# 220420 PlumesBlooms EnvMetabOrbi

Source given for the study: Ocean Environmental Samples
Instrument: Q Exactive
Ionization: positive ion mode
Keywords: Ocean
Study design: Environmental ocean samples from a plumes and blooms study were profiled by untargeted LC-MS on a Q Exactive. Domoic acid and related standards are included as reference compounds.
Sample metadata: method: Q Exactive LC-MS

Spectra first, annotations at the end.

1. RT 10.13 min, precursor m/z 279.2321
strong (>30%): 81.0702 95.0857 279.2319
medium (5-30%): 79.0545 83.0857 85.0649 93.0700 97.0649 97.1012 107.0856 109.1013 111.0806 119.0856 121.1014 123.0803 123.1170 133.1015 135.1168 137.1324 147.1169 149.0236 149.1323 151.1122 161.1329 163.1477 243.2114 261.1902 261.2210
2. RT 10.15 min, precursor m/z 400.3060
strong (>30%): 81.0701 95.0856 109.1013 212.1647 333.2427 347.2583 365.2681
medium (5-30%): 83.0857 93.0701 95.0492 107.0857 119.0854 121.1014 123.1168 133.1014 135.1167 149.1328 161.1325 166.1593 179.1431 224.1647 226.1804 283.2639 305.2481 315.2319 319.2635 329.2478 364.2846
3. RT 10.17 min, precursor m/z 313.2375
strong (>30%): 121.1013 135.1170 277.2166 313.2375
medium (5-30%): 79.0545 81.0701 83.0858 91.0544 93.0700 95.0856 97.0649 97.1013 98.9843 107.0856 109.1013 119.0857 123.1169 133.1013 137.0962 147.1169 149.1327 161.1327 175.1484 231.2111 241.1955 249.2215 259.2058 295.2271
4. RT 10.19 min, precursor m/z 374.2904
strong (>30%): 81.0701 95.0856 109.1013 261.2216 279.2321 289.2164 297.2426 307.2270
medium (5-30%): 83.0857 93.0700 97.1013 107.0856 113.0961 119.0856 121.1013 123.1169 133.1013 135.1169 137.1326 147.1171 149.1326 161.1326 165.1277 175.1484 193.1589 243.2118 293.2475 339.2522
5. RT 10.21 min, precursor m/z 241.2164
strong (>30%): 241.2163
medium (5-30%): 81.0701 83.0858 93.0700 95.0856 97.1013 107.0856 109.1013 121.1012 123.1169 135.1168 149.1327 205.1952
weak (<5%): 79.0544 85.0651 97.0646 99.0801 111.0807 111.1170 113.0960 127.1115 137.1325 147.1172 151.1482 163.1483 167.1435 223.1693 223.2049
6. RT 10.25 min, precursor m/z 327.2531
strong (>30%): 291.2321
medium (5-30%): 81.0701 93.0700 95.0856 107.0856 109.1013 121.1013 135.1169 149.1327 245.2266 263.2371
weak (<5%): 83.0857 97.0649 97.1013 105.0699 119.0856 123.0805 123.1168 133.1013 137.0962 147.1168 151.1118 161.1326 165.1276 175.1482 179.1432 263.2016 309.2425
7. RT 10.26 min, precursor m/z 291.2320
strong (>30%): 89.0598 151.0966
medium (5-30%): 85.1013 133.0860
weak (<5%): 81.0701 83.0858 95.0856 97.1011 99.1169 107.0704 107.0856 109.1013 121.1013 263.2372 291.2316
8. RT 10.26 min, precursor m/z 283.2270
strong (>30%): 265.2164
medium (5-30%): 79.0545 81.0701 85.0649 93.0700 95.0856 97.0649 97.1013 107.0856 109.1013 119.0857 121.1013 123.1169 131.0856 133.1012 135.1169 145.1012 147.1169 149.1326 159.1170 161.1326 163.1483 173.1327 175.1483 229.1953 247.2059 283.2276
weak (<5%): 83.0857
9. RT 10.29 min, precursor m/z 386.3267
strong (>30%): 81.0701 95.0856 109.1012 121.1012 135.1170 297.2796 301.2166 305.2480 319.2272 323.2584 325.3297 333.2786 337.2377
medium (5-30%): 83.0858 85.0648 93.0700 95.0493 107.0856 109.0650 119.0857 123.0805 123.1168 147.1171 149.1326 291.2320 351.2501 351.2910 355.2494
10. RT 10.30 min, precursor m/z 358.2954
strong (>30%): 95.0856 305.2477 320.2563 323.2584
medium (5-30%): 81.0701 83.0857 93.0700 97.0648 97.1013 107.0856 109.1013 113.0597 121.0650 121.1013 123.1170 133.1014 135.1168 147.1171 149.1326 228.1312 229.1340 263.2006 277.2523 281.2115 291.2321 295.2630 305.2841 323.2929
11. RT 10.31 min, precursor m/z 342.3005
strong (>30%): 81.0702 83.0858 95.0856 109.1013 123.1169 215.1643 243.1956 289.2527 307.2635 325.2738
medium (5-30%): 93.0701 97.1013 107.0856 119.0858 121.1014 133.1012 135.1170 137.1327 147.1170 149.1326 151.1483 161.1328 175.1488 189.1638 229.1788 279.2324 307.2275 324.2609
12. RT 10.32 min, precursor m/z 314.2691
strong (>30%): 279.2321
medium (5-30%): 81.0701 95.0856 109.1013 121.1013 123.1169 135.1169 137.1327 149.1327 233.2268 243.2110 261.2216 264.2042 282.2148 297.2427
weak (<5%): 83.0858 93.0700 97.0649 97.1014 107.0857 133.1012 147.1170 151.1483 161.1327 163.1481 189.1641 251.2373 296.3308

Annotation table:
1 (279.2321): The ion is C18H31O2+. Class: Fatty Acyls. Possibly an in-source product of 4.
Peak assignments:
  m/z 79.0545 C6H7+
  m/z 81.0702 C6H9+
  m/z 83.0857 C6H11+
  m/z 85.0649 C5H9O+
  m/z 93.0700 C7H9+
  m/z 95.0857 C7H11+
  m/z 97.0649 C6H9O+
  m/z 97.1012 C7H13+
  m/z 107.0856 C8H11+
  m/z 109.1013 C8H13+
  m/z 111.0806 C7H11O+
  m/z 119.0856 C9H11+
  m/z 123.0803 C8H11O+
  m/z 123.1170 C9H15+
  m/z 135.1168 C10H15+
  m/z 137.1324 C10H17+
  m/z 147.1169 C11H15+
  m/z 149.1323 C11H17+
  m/z 151.1122 C10H15O+
  m/z 161.1329 C12H17+
  m/z 163.1477 C12H19+
  m/z 243.2114 C18H27+ (loss of 2 H2O)
  m/z 261.2210 C18H29O+ (loss of H2O)
  m/z 279.2319 C18H31O2+ (precursor)
2 (400.3060): Best ion formula, uncertain: C22H42NO5+.
Peak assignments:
  m/z 81.0701 C6H9+
  m/z 83.0857 C6H11+
  m/z 93.0701 C7H9+
  m/z 95.0492 C6H7O+
  m/z 95.0856 C7H11+
  m/z 107.0857 C8H11+
  m/z 109.1013 C8H13+
  m/z 119.0854 C9H11+
  m/z 123.1168 C9H15+
  m/z 135.1167 C10H15+
  m/z 149.1328 C11H17+
  m/z 161.1325 C12H17+
  m/z 166.1593 C11H20N+
  m/z 179.1431 C12H19O+
  m/z 212.1647 C12H22NO2+
  m/z 224.1647 C13H22NO2+
  m/z 226.1804 C13H24NO2+
  m/z 283.2639 C18H35O2+
  m/z 305.2481 C20H33O2+ (loss of C2H9NO3)
  m/z 315.2319 C21H31O2+ (loss of CH11NO3)
  m/z 319.2635 C21H35O2+ (loss of CH7NO3)
  m/z 329.2478 C22H33O2+ (loss of H9NO3)
  m/z 333.2427 C21H33O3+ (loss of CH9NO2)
  m/z 347.2583 C22H35O3+ (loss of 2 H2O + NH3)
  m/z 364.2846 C22H38NO3+ (loss of 2 H2O)
  m/z 365.2681 C22H37O4+ (loss of H2O + NH3)
3 (313.2375): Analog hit: FA 18:2;O3 | [M+H-H2O]+ | delta +2.0157 | +H2. Ion formula C18H33O4+. Suggests two more hydrogens (a reduced form). The link is tentative.
Peak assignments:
  m/z 79.0545 C6H7+
  m/z 81.0701 C6H9+
  m/z 83.0858 C6H11+
  m/z 91.0544 C7H7+
  m/z 93.0700 C7H9+
  m/z 95.0856 C7H11+
  m/z 97.0649 C6H9O+
  m/z 97.1013 C7H13+
  m/z 107.0856 C8H11+
  m/z 109.1013 C8H13+
  m/z 119.0857 C9H11+
  m/z 123.1169 C9H15+
  m/z 135.1170 C10H15+
  m/z 137.0962 C9H13O+
  m/z 147.1169 C11H15+
  m/z 149.1327 C11H17+
  m/z 161.1327 C12H17+
  m/z 231.2111 C17H27+ (loss of CH6O4)
  m/z 241.1955 C18H25+ (loss of H8O4)
  m/z 259.2058 C18H27O+ (loss of 3 H2O)
  m/z 277.2166 C18H29O2+ (loss of 2 H2O)
  m/z 295.2271 C18H31O3+ (loss of H2O)
  m/z 313.2375 C18H33O4+ (precursor)
4 (374.2904): Ion C20H40NO5+, likely [M+NH4]+ of C20H36O5; structure open.
Peak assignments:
  m/z 81.0701 C6H9+
  m/z 83.0857 C6H11+
  m/z 93.0700 C7H9+
  m/z 95.0856 C7H11+
  m/z 97.1013 C7H13+
  m/z 107.0856 C8H11+
  m/z 109.1013 C8H13+
  m/z 113.0961 C7H13O+
  m/z 119.0856 C9H11+
  m/z 123.1169 C9H15+
  m/z 135.1169 C10H15+
  m/z 137.1326 C10H17+
  m/z 147.1171 C11H15+
  m/z 149.1326 C11H17+
  m/z 161.1326 C12H17+
  m/z 165.1277 C11H17O+
  m/z 175.1484 C13H19+
  m/z 193.1589 C13H21O+
  m/z 243.2118 C18H27+
  m/z 261.2216 C18H29O+
  m/z 279.2321 C18H31O2+ (loss of C2H9NO3)
  m/z 289.2164 C19H29O2+ (loss of CH11NO3)
  m/z 293.2475 C19H33O2+ (loss of CH7NO3)
  m/z 297.2426 C18H33O3+ (loss of C2H7NO2)
  m/z 307.2270 C19H31O3+ (loss of CH9NO2)
5 (241.2164): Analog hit: FA 20:2 | [M+H]+ | delta -68.0626 | -C5H8. Formula C15H28O2, [M+H]+. The scaffold is a hypothesis.
Peak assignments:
  m/z 79.0544 C6H7+
  m/z 81.0701 C6H9+
  m/z 83.0858 C6H11+
  m/z 85.0651 C5H9O+
  m/z 93.0700 C7H9+
  m/z 95.0856 C7H11+
  m/z 97.0646 C6H9O+
  m/z 97.1013 C7H13+
  m/z 99.0801 C6H11O+
  m/z 107.0856 C8H11+
  m/z 109.1013 C8H13+
  m/z 111.0807 C7H11O+
  m/z 111.1170 C8H15+
  m/z 123.1169 C9H15+
  m/z 137.1325 C10H17+
  m/z 151.1482 C11H19+ (loss of C4H10O2)
  m/z 163.1483 C12H19+ (loss of C3H10O2)
  m/z 205.1952 C15H25+ (loss of 2 H2O)
  m/z 241.2163 C15H29O2+ (precursor)
6 (327.2531): The ion is C19H35O4+.
Peak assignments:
  m/z 81.0701 C6H9+
  m/z 93.0700 C7H9+
  m/z 95.0856 C7H11+
  m/z 107.0856 C8H11+
  m/z 109.1013 C8H13+
  m/z 135.1169 C10H15+
  m/z 137.0962 C9H13O+
  m/z 149.1327 C11H17+
  m/z 151.1118 C10H15O+
  m/z 245.2266 C18H29+ (loss of CH6O4)
  m/z 263.2371 C18H31O+ (loss of CH2O2 + H2O)
  m/z 291.2321 C19H31O2+ (loss of 2 H2O)
7 (291.2320): The ion is C19H31O2+.
Peak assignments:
  m/z 85.1013 C6H13+
  m/z 291.2316 C19H31O2+ (precursor)
8 (283.2270): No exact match. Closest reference: FA 18:2;O ([M+H]+ 297.2424), shifted by -14.0157 (-CH2). Ion C17H31O3+, neutral C17H30O3. Probably one CH2 fewer (demethylated form or lower homolog); the site is not known. Treat the relationship as a lead only.
Peak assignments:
  m/z 79.0545 C6H7+
  m/z 81.0701 C6H9+
  m/z 83.0857 C6H11+
  m/z 85.0649 C5H9O+
  m/z 93.0700 C7H9+
  m/z 95.0856 C7H11+
  m/z 97.0649 C6H9O+
  m/z 97.1013 C7H13+
  m/z 107.0856 C8H11+
  m/z 109.1013 C8H13+
  m/z 119.0857 C9H11+
  m/z 123.1169 C9H15+
  m/z 131.0856 C10H11+
  m/z 135.1169 C10H15+
  m/z 145.1012 C11H13+
  m/z 147.1169 C11H15+
  m/z 149.1326 C11H17+
  m/z 163.1483 C12H19+
  m/z 229.1953 C17H25+ (loss of 3 H2O)
  m/z 247.2059 C17H27O+ (loss of 2 H2O)
  m/z 265.2164 C17H29O2+ (loss of H2O)
  m/z 283.2276 C17H31O3+ (precursor)
9 (386.3267): Ion C22H44NO4+, likely [M+NH4]+ of C22H40O4; structure open.
Peak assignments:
  m/z 81.0701 C6H9+
  m/z 83.0858 C6H11+
  m/z 85.0648 C5H9O+
  m/z 93.0700 C7H9+
  m/z 95.0493 C6H7O+
  m/z 95.0856 C7H11+
  m/z 107.0856 C8H11+
  m/z 109.0650 C7H9O+
  m/z 109.1012 C8H13+
  m/z 119.0857 C9H11+
  m/z 123.0805 C8H11O+
  m/z 123.1168 C9H15+
  m/z 135.1170 C10H15+
  m/z 147.1171 C11H15+
  m/z 149.1326 C11H17+
  m/z 291.2320 C19H31O2+ (loss of C3H13NO2)
  m/z 297.2796 C19H37O2+ (loss of C3H7NO2)
  m/z 305.2480 C20H33O2+ (loss of C2H11NO2)
  m/z 323.2584 C20H35O3+ (loss of C2H9NO)
  m/z 333.2786 C22H37O2+ (loss of 2 H2O + NH3)
10 (358.2954): Ion C20H40NO4+, likely [M+NH4]+ of C20H36O4; structure open.
Peak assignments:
  m/z 81.0701 C6H9+
  m/z 83.0857 C6H11+
  m/z 93.0700 C7H9+
  m/z 95.0856 C7H11+
  m/z 97.0648 C6H9O+
  m/z 97.1013 C7H13+
  m/z 107.0856 C8H11+
  m/z 109.1013 C8H13+
  m/z 113.0597 C6H9O2+
  m/z 121.0650 C8H9O+
  m/z 123.1170 C9H15+
  m/z 135.1168 C10H15+
  m/z 147.1171 C11H15+
  m/z 149.1326 C11H17+
  m/z 263.2006 C17H27O2+ (loss of C3H13NO2)
  m/z 277.2523 C19H33O+ (loss of CH7NO3)
  m/z 281.2115 C17H29O3+ (loss of C3H11NO)
  m/z 291.2321 C19H31O2+ (loss of CH9NO2)
  m/z 295.2630 C19H35O2+ (loss of CH5NO2)
  m/z 305.2477 C20H33O2+ (loss of 2 H2O + NH3)
  m/z 323.2584 C20H35O3+ (loss of H2O + NH3)
11 (342.3005): Ion C20H40NO3+, likely [M+NH4]+ of C20H36O3; structure open.
Peak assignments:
  m/z 81.0702 C6H9+
  m/z 83.0858 C6H11+
  m/z 93.0701 C7H9+
  m/z 95.0856 C7H11+
  m/z 97.1013 C7H13+
  m/z 107.0856 C8H11+
  m/z 109.1013 C8H13+
  m/z 119.0858 C9H11+
  m/z 123.1169 C9H15+
  m/z 135.1170 C10H15+
  m/z 137.1327 C10H17+
  m/z 147.1170 C11H15+
  m/z 149.1326 C11H17+
  m/z 151.1483 C11H19+
  m/z 161.1328 C12H17+
  m/z 175.1488 C13H19+
  m/z 215.1643 C12H23O3+
  m/z 243.1956 C14H27O3+ (loss of C6H13N)
  m/z 279.2324 C18H31O2+ (loss of C2H9NO)
  m/z 289.2527 C20H33O+ (loss of 2 H2O + NH3)
  m/z 307.2635 C20H35O2+ (loss of H2O + NH3)
  m/z 325.2738 C20H37O3+ (loss of NH3)
12 (314.2691): The ion is C18H36NO3+.
Peak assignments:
  m/z 81.0701 C6H9+
  m/z 95.0856 C7H11+
  m/z 107.0857 C8H11+
  m/z 109.1013 C8H13+
  m/z 123.1169 C9H15+
  m/z 135.1169 C10H15+
  m/z 137.1327 C10H17+
  m/z 149.1327 C11H17+
  m/z 233.2268 C17H29+ (loss of CH7NO3)
  m/z 243.2110 C18H27+ (loss of H9NO3)
  m/z 261.2216 C18H29O+ (loss of 2 H2O + NH3)
  m/z 279.2321 C18H31O2+ (loss of H2O + NH3)
  m/z 297.2427 C18H33O3+ (loss of NH3)
